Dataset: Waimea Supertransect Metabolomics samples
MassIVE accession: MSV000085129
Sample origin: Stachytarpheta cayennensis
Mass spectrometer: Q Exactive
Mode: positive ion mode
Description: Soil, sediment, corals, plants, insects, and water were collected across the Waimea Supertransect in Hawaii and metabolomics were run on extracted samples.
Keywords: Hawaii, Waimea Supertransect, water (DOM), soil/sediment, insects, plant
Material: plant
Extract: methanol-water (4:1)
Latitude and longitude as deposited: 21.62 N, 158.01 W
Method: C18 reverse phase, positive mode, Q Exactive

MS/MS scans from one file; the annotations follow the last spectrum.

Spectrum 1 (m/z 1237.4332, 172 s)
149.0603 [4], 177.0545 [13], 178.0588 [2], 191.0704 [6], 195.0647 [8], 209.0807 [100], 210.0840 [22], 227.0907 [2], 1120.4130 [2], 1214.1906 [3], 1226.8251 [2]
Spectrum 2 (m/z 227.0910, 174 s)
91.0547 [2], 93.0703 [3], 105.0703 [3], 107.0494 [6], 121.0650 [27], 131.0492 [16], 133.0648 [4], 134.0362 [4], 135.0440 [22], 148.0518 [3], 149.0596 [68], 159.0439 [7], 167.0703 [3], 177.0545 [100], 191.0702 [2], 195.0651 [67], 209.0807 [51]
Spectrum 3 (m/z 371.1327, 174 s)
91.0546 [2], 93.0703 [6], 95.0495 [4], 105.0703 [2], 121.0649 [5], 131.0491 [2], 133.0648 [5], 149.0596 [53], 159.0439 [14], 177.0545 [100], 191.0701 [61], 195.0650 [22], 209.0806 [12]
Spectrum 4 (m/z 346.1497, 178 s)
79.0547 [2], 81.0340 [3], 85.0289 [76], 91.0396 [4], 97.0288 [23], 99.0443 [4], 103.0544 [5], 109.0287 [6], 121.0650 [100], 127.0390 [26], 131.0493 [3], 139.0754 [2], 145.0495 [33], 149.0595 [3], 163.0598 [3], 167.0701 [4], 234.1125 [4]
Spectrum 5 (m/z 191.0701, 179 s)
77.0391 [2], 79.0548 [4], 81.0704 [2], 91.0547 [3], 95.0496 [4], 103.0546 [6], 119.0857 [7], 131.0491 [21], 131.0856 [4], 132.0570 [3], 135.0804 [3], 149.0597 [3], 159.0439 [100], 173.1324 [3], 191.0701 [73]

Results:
1 (1237.4332): No confident match or formula.
2 (227.0910): Peaks explained: 177.0545 C10H9O3+, 149.0596 C9H9O2+. Ion C11H15O5+, likely [M+H]+ of C11H14O5; structure open. Class: Prenol lipids.
Structure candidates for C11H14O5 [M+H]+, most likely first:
Genipin, COC(=O)C1=COC(O)C2C(CO)=CCC12: 0.30
COC1OC=C(C(=O)O)C2CC=C(CO)C12: 0.06
COC(=O)C1=COC(O)C2C(C)C(=O)CC12 (in silico): 0.05
COC(=O)C1=COC2(O)OCC3CCC1C32: 0.05
COC(=O)C1=COC2OCC3C(O)CC1C23: 0.05
something else: 0.49
3 (371.1327): Fragment formulas: 191.0701 C11H11O3+, 177.0545 C10H9O3+. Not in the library, but it fragments like Dehydrologanin (COC(=O)C1=COC(OC2OC(CO)C(O)C(O)C2O)C2C(C)C(=O)CC12) offset by -18.0106 = -H2O. Ion formula C17H23O9+. The link is tentative.
4 (346.1497): Ion C15H24NO8+, likely [M+NH4]+ of C15H20O8; structure open.
Structure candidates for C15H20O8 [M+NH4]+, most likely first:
3-phenyllactyl-glucose, O=C(OC1OC(CO)C(O)C(O)C1O)C(O)Cc1ccccc1: 0.14
O=C(O)C(Cc1ccccc1)OC1OC(CO)C(O)C(O)C1O (in silico): 0.06
O=C(O)C(COC1OC(CO)C(O)C(O)C1O)c1ccccc1: 0.03
something else: 0.77
5 (191.0701): Composition C11H11O3+; not identified further.
